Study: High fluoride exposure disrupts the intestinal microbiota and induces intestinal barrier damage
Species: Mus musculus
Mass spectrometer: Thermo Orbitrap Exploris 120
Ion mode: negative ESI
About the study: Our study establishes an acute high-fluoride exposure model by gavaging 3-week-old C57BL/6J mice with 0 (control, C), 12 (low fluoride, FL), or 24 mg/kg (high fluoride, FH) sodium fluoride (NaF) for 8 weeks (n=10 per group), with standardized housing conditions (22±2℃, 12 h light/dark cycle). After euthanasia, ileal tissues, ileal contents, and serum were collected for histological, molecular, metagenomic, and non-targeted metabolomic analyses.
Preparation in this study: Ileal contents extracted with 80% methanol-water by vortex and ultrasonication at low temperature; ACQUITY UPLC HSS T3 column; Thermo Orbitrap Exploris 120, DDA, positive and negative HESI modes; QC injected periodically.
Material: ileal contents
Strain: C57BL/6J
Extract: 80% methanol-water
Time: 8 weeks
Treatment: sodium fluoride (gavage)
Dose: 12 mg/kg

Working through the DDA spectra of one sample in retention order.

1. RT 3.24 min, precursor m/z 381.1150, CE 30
79.9575 : 79
80.9655 : 47 HO3S-
113.9251 : 36
114.0561 : 50 C5H8NO2-
142.0511 : 120 C6H8NO3-
145.9307 : 166
148.0428 : 169 C5H10NO2S-
151.0067 : 33
190.0539 : 999 C7H12NO3S-
381.1186 : 55 C14H25N2O6S2- precursor
Result: Composition C14H25N2O6S2-; not identified further. Likely class: Carboxylic acids and derivatives. Confidence 1.00.

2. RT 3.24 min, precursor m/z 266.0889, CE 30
50.9697 : 22
79.9572 : 23
96.0202 : 155 C3H2N3O-
97.0045 : 32
139.0256 : 170 C4H3N4O2-
140.0101 : 214 C4H2N3O3-
153.0677 : 34
165.0051 : 36
166.0143 : 33
167.0570 : 113 C6H7N4O2-
179.0936 : 93 C8H11N4O-
180.0774 : 191 C8H10N3O2-
195.2246 : 21
196.0729 : 96 C8H10N3O3-
223.0831 : 999 C9H11N4O3-
266.0887 : 580 C10H12N5O4- precursor
Result: C10H12N5O4-; most likely C10H13N5O4 as [M-H]-. No structure assigned. Confidence 0.99.
Possible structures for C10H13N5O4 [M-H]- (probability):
  CCCCN1C(=O)C23NC(=O)NC2(NC(=O)N3)C1=O, p=0.07
  CC1CCC(N2C(=O)NC3(O)C(=O)N=C(N)N=C23)O1 (in silico), p=0.05
  none of these, p=0.88

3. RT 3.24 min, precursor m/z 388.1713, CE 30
113.0246 : 37
128.0350 : 999 C5H6NO3-
130.0872 : 131 C6H12NO2-
137.0242 : 69 C7H5O3-
160.8431 : 33
167.0457 : 66 C7H7N2O3-
209.1171 : 61 C12H17O3-
223.1072 : 38
227.1036 : 113 C10H15N2O4-
239.0674 : 54 C10H11N2O5-
241.1193 : 221 C11H17N2O4-
242.1118 : 34
249.0601 : 35
250.0639 : 55
259.1300 : 212 C11H19N2O5-
352.1486 : 46
370.1594 : 39
388.1682 : 101 C16H26N3O8- precursor
Result: Composition C16H26N3O8-; not identified further. Likely class: Carboxylic acids and derivatives. Confidence 0.99.

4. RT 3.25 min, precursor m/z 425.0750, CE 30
61.9885 : 7
79.9574 : 15
95.9525 : 6
96.9599 : 271 HO4S-
138.9705 : 19 C2H3O5S-
150.9712 : 8
180.9820 : 8
212.8839 : 6
222.9911 : 9
225.0067 : 10
228.0089 : 13
241.0018 : 258 C6H9O8S-
242.0069 : 10
260.7212 : 6
263.1414 : 7
389.1795 : 9
410.0511 : 17
425.0748 : 999 C15H21O12S- precursor
Result: C15H21O12S-; most likely C15H22O12S as [M-H]-. No structure assigned. Likely class: Organooxygen compounds. Confidence 0.97.
Possible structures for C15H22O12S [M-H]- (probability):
  COc1cc(OC2OC(COS(=O)(=O)O)C(O)C(O)C2O)cc(OC)c1OC, p=0.31
  none of these, p=0.69

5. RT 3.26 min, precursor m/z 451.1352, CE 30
71.0139 : 94 C3H3O2-
80.9649 : 84
88.0401 : 91 C3H6NO2-
89.0241 : 78 C3H5O3-
101.0246 : 125 C4H5O3-
115.0033 : 228 C4H3O4-
119.0348 : 94 C4H7O4-
132.0303 : 467 C4H6NO4-
167.1080 : 47 C10H15O2-
173.0718 : 722 C10H9N2O-
271.1536 : 146
292.1185 : 346 C15H18NO5-
335.1231 : 599 C16H19N2O6-
336.1080 : 231 C16H18NO7-
405.2637 : 179
407.1484 : 195
433.1233 : 114 C20H21N2O9-
451.1346 : 999 C20H23N2O10- precursor
Result: C20H23N2O10-; most likely C20H24N2O10 as [M-H]-. No structure assigned. Confidence 0.99.
Possible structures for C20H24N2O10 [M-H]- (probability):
  O=C(O)CC(NC(=O)Cc1cn(C2OC(CO)C(O)C(O)C2O)c2ccccc12)C(=O)O (in silico), p=0.17
  none of these, p=0.83

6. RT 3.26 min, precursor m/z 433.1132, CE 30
151.0399 : 27
206.0217 : 22
269.0811 : 34
285.0761 : 364 C16H13O5-
297.0762 : 32
313.0706 : 999 C17H13O6-
314.0746 : 22
315.0864 : 173 C17H15O6-
325.0707 : 21
343.0810 : 538 C18H15O7-
355.0813 : 48 C19H15O7-
433.1120 : 40 C21H21O10- precursor
Result: C21H21O10-; most likely C21H22O10 as [M-H]-. No structure assigned. Confidence 0.99.

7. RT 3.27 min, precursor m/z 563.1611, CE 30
71.0137 : 35
89.0243 : 25
99.0086 : 75 C4H3O3-
99.0450 : 32
101.0242 : 137 C4H5O3-
113.0242 : 47 C5H5O3-
125.0241 : 278 C6H5O3-
143.0347 : 22
161.0451 : 153 C6H9O5-
191.0556 : 52 C7H11O6-
203.0557 : 51 C8H11O6-
287.0765 : 23
293.0869 : 48 C11H17O9-
329.0871 : 23
419.1178 : 999 C17H23O12-
420.1217 : 30
461.1288 : 217 C19H25O13-
501.1605 : 34
Result: C23H31O16-; most likely C23H32O16 as [M-H]-. No structure assigned. Confidence 0.97.
Possible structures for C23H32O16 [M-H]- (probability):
  Cc1occc(=O)c1OC1OC(COC(=O)CC(C)(O)CC(=O)O)C(O)C(O)C1OC1OCC(O)(CO)C1O, p=0.44
  none of these, p=0.56

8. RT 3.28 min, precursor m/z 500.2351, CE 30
114.0558 : 112 C5H8NO2-
153.0302 : 125 C6H5N2O3-
162.0191 : 27
165.1036 : 37
170.0570 : 199 C6H8N3O3-
171.0765 : 43 C7H11N2O3-
222.0413 : 43
243.1461 : 62 C10H19N4O3-
306.1081 : 59 C14H16N3O5-
323.1357 : 48 C14H19N4O5-
324.1187 : 38
341.1841 : 114
377.1828 : 84 C18H25N4O5-
421.1713 : 999 C19H25N4O7-
422.1797 : 40
438.1987 : 430 C19H28N5O7-
456.2097 : 46 C19H30N5O8-
482.2243 : 65 C21H32N5O8-
Result: C21H34N5O9-; most likely C21H35N5O9 as [M-H]-. No structure assigned. Confidence 0.98.

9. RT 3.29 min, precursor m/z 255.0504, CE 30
79.9574 : 57
80.9652 : 33
123.0456 : 33
129.0471 : 27
152.0114 : 33
167.0347 : 999 C8H7O4-
219.8437 : 31
Result: C11H11O7-; most likely C11H12O7 as [M-H]-. No structure assigned. Likely class: Benzene and substituted derivatives. Confidence 0.96.

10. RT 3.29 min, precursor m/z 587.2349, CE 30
127.0511 : 78 C5H7N2O2-
128.0350 : 999 C5H6NO3-
164.0713 : 349 C9H10NO2-
257.0926 : 155 C14H13N2O3-
275.1030 : 502 C14H15N2O4-
293.1137 : 492 C14H17N2O5-
Result: Composition C28H35N4O10-; not identified further. Likely class: Carboxylic acids and derivatives. Confidence 0.99.

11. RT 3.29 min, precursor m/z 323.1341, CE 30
59.0137 : 507 C2H3O2-
61.9881 : 19
71.0137 : 258 C3H3O2-
89.0242 : 888 C3H5O3-
101.0242 : 462 C4H5O3-
113.0242 : 245 C5H5O3-
119.0348 : 598 C4H7O4-
131.0347 : 36 C5H7O4-
143.0346 : 29
149.0449 : 48 C5H9O5-
161.0445 : 39 C6H9O5-
161.0818 : 22
179.0557 : 62 C6H11O6-
323.1341 : 999 C13H23O9- precursor
Result: Composition C13H23O9-; not identified further. Confidence 1.00.

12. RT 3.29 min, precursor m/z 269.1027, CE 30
69.0345 : 88 C4H5O-
79.9569 : 45
80.9651 : 45
125.0606 : 70 C7H9O2-
139.0763 : 158 C8H11O2-
147.0812 : 62 C10H11O-
151.0768 : 198 C9H11O2-
159.0815 : 48 C11H11O-
161.0979 : 42
163.0770 : 66 C10H11O2-
163.1130 : 73 C11H15O-
165.0925 : 100 C10H13O2-
177.0915 : 314 C11H13O2-
189.0916 : 153 C12H13O2-
207.1023 : 457 C12H15O3-
225.1118 : 140 C12H17O4-
251.0614 : 40
269.1025 : 999 C13H17O6- precursor
Result: C13H17O6-; most likely C13H18O6 as [M-H]-. No structure assigned. Confidence 0.94.

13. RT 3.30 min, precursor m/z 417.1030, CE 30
59.0138 : 85 C2H3O2-
71.0139 : 43 C3H3O2-
75.0087 : 107 C2H3O3-
85.0293 : 102 C4H5O2-
89.0243 : 43 C3H5O3-
99.0086 : 82 C4H3O3-
113.0243 : 313 C5H5O3-
153.0189 : 76
167.0346 : 999 C8H7O4-
175.0250 : 52 C6H7O6-
227.0558 : 84
231.0502 : 78 C9H11O7-
241.0711 : 150
249.0611 : 952 C9H13O8-
267.0718 : 412
357.0803 : 54
399.0937 : 139
417.1027 : 422 C17H21O12- precursor
Result: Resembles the [M-H]- spectrum of 6-(3-benzoyloxy-2-hydroxypropoxy)-3,4,5-trihydroxyoxane-2-carboxylic acid (O=C(OCC(O)COC1OC(C(=O)O)C(O)C(O)C1O)c1ccccc1, m/z 371.0984); the precursor differs by +CH2O2. Likely C17H22O12, observed as [M-H]-. The formula is firmer than the structure.

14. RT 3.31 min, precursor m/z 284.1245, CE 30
73.0406 : 244 C2H5N2O-
80.9652 : 46
109.0167 : 181 C5H3NO2-•
111.0197 : 30
114.0558 : 205 C5H8NO2-
130.0872 : 208 C6H12NO2-
137.0354 : 118 C6H5N2O2-
153.0306 : 65 C6H5N2O3-
155.0459 : 595 C6H7N2O3-
166.0872 : 272 C9H12NO2-
169.0988 : 90 C8H13N2O2-
170.0572 : 93 C6H8N3O3-
210.0767 : 999 C10H12NO4-
222.1239 : 31
240.1351 : 44 C11H18N3O3-
240.1713 : 59
267.0968 : 35
284.1245 : 217 C12H18N3O5- precursor
Result: Tentative composition C12H18N3O5-. Confidence 0.51.

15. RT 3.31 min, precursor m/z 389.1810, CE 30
50.0249 : 17
59.0138 : 177 C2H3O2-
71.0138 : 73 C3H3O2-
80.9650 : 21
89.0244 : 225 C3H5O3-
101.0241 : 135 C4H5O3-
113.0238 : 91 C5H5O3-
119.0348 : 181 C4H7O4-
128.0350 : 42
147.1178 : 37
171.0771 : 16
179.0556 : 26 C6H11O6-
191.1069 : 30
209.1179 : 400 C12H17O3-
227.1286 : 25 C12H19O4-
263.1401 : 23
294.3435 : 16
389.1806 : 999 C18H29O9- precursor
Result: Level 3: related to the [M-H]- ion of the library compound, CC(C)=CCc1cc(OC2OC(CO)C(O)C(O)C2O)cc(CC=C(C)C)c1C(O)C(=O)O, with -C6H4 (-76.0313 Da). That gives C18H30O9 ([M-H]-). The link is tentative.

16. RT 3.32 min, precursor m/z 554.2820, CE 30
114.0557 : 27
115.0513 : 49 C4H7N2O2-
155.0461 : 72 C6H7N2O3-
195.1142 : 26
211.1085 : 214 C10H15N2O3-
254.1140 : 57 C11H16N3O4-
323.2077 : 24
367.1979 : 29
380.2281 : 49 C17H34NO8-
422.2396 : 240 C20H32N5O5-
466.2296 : 999 C21H32N5O7-
467.2315 : 29
492.2468 : 32
510.2560 : 547 C23H36N5O8-
554.2836 : 150 C25H40N5O9- precursor
Result: C25H40N5O9-; most likely C25H41N5O9 as [M-H]-. No structure assigned. Likely class: Polypeptides. Confidence 0.98.
Possible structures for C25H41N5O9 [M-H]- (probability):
  CC(=O)NC(C(=O)NC(C(=O)NC(C(=O)N1CCCC1C(=O)N1CCCC1C(=O)O)C(C)C)C(C)O)C(C)O (in silico), p=0.20
  none of these, p=0.80

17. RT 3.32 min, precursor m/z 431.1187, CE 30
57.0345 : 580 C3H5O-
59.0138 : 67 C2H3O2-
71.0137 : 31 C3H3O2-
85.0293 : 28
97.0294 : 30 C5H5O2-
99.0450 : 450 C5H7O2-
101.0242 : 159 C4H5O3-
113.0242 : 24 C5H5O3-
125.0242 : 999 C6H5O3-
161.0453 : 80 C6H9O5-
Result: Neutral formula C18H24O12 ([M-H]-); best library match Licoagroside B, SMILES Cc1occc(=O)c1OC1OC(COC(=O)CC(C)(O)CC(=O)O)C(O)C(O)C1O. No standard was run, so an isomer is possible. (Lipids and lipid-like molecules / Saccharolipids)

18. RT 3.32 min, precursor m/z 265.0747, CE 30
79.9570 : 26
80.9650 : 910 HO3S-
183.1022 : 999 C10H15O3-
183.1234 : 29
184.1056 : 22
191.0714 : 27
202.2429 : 21
219.8451 : 21
265.0748 : 314 C10H17O6S- precursor
Result: Composition C10H17O6S-; not identified further. Confidence 0.99.

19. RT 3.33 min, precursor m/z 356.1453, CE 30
61.9882 : 233
71.0137 : 86 C3H3O2-
85.0293 : 94 C4H5O2-
88.0403 : 91 C3H6NO2-
105.0014 : 125
113.0242 : 272 C5H5O3-
115.0034 : 397 C4H3O4-
128.0348 : 72 C5H6NO3-
132.0300 : 211 C4H6NO4-
180.0662 : 387 C9H10NO3-
206.0816 : 112 C11H12NO3-
222.1243 : 271 C11H16N3O2-
223.1078 : 130 C11H15N2O3-
240.1348 : 999 C11H18N3O3-
241.1185 : 608 C11H17N2O4-
293.1237 : 89
312.1550 : 169 C14H22N3O5-
356.1456 : 432 C15H22N3O7- precursor
Result: Composition C15H22N3O7-; not identified further. Confidence 0.99.

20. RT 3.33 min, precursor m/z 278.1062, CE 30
79.9574 : 20
80.9650 : 24 HO3S-
124.0071 : 71 C2H6NO3S-
174.0562 : 14 C10H8NO2-
220.0650 : 19 C8H14NO4S-
236.1111 : 17
278.1060 : 999 C11H20NO5S- precursor
Result: C11H20NO5S-; most likely C11H21NO5S as [M-H]-. No structure assigned. Likely class: Fatty Acyls. Confidence 0.95.

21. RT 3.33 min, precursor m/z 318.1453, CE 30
79.9573 : 33
80.9653 : 34
98.0253 : 27
116.0714 : 401 C5H10NO2-
132.0452 : 111 C8H6NO-
142.0505 : 375 C6H8NO3-
144.0454 : 55 C9H6NO-
154.0139 : 74 C6H4NO4-
157.0769 : 202 C10H9N2-
173.0925 : 39
185.0925 : 175 C8H13N2O3-
187.1086 : 114 C8H15N2O3-
201.0667 : 77 C11H9N2O2-
227.9520 : 34
256.1105 : 38
256.1449 : 999 C15H18N3O-
300.1345 : 401 C16H18N3O3-
318.1452 : 706 C16H20N3O4- precursor
Result: C16H20N3O4-; most likely C16H21N3O4 as [M-H]-. No structure assigned. Likely class: Carboxylic acids and derivatives. Confidence 0.96.
Possible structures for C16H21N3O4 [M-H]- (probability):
  CC(C)C(NC(=O)C(N)CC1C(=O)Nc2ccccc21)C(=O)O, p=0.10
  none of these, p=0.90

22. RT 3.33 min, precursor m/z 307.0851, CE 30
80.9651 : 8
96.9599 : 337 HO4S-
227.1284 : 129 C12H19O4-
307.0845 : 999 C12H19O7S- precursor
Result: C12H19O7S-; most likely C12H20O7S as [M-H]-. No structure assigned. Confidence 1.00.

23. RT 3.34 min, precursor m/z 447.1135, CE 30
59.0138 : 100 C2H3O2-
75.0087 : 90 C2H3O3-
80.9653 : 59
85.0296 : 84 C4H5O2-
89.0245 : 65 C3H5O3-
99.0089 : 63 C4H3O3-
113.0242 : 290 C5H5O3-
153.0551 : 53 C8H9O3-
183.0299 : 129 C8H7O5-
197.0449 : 999 C9H9O5-
231.0501 : 56 C9H11O7-
249.0609 : 805 C9H13O8-
257.0655 : 66 C11H13O7-
267.0714 : 292 C9H15O9-
271.0827 : 112 C12H15O7-
387.0915 : 64 C16H19O11-
429.0970 : 112
447.1088 : 334 C18H23O13- precursor
Result: Composition C18H23O13-; not identified further. Confidence 1.00.

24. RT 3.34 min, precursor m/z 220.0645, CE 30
79.9574 : 69
80.9653 : 83 HO3S-
102.1179 : 45
128.0717 : 255 C6H10NO2-
148.0437 : 69 C5H10NO2S-
172.0616 : 363 C7H10NO4-
176.0748 : 126 C7H14NO2S-
192.0297 : 66
220.0647 : 999 C8H14NO4S- precursor
Result: Composition C8H14NO4S-; not identified further. Likely class: Carboxylic acids and derivatives. Confidence 1.00.

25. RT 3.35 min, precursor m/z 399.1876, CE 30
80.9652 : 51
96.0088 : 183 C4H2NO2-
113.0355 : 245 C4H5N2O2-
114.0558 : 999 C5H8NO2-
131.0461 : 437 C4H7N2O3-
162.8382 : 77
170.0571 : 72 C6H8N3O3-
171.0061 : 45
171.0408 : 78 C6H7N2O4-
210.0771 : 84 C10H12NO4-
227.1408 : 72
240.1722 : 45
284.1602 : 220 C13H22N3O4-
319.0240 : 49
320.1618 : 288 C16H22N3O4-
364.1503 : 893 C17H22N3O6-
381.1761 : 386 C17H25N4O6-
399.1930 : 215
Result: C17H27N4O7-; most likely C17H28N4O7 as [M-H]-. No structure assigned. Likely class: Polypeptides. Confidence 1.00.
Possible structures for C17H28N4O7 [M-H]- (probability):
  CCC(C)C(NC(=O)CNC(=O)C(N)CC(=O)O)C(=O)N1CCCC1C(=O)O (in silico), p=0.09
  CC(C)CC(NC(=O)CNC(=O)C(N)CC(=O)O)C(=O)N1CCCC1C(=O)O (in silico), p=0.07
  none of these, p=0.84

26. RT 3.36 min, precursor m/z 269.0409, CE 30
59.0137 : 29
61.9882 : 999
80.9651 : 25
85.0294 : 23
113.0243 : 66 C5H5O3-
162.0555 : 57 C9H8NO2-
206.0453 : 157
Result: Composition C10H9N2O7-; not identified further. Confidence 0.98.

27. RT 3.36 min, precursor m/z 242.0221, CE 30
79.9573 : 28
124.0070 : 54
162.0197 : 53
162.0557 : 403 C9H8NO2-
206.0453 : 999 C10H8NO4-
207.0488 : 27
Result: Composition C10H9ClNO4-; not identified further. Confidence 0.99.

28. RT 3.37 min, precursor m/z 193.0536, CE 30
44.9981 : 76 CHO2-
80.9651 : 999 HO3S-
102.9331 : 24
148.9003 : 21
193.0529 : 93 C7H13O4S- precursor
Result: C7H13O4S-; most likely C7H14O4S as [M-H]-. No structure assigned. Confidence 0.99.
Possible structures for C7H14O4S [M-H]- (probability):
  3-oxoheptane-1-sulfonic acid, CCCCC(=O)CCS(=O)(=O)O, p=0.39
  CC(C)CC(=O)CCS(=O)(=O)O (in silico), p=0.04
  1-oxoheptane-1-sulfonic acid, CCCCCCC(=O)S(=O)(=O)O, p=0.03
  none of these, p=0.54

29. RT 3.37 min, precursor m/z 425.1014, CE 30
79.9572 : 68
80.9650 : 692 HO3S-
113.0242 : 21
189.0426 : 67
203.0583 : 122 C11H9NO3-•
285.0305 : 92
311.1029 : 102 C17H15N2O4-
313.1185 : 152 C17H17N2O4-
325.1184 : 447 C18H17N2O4-
329.1134 : 315 C17H17N2O5-
331.1295 : 21
343.1286 : 999 C18H19N2O5-
344.1328 : 23
361.1396 : 59 C18H21N2O6-
393.0750 : 327 C17H17N2O7S-
425.1014 : 303 C18H21N2O8S- precursor
Result: C18H21N2O8S-; most likely C18H22N2O8S as [M-H]-. No structure assigned. Confidence 0.95.
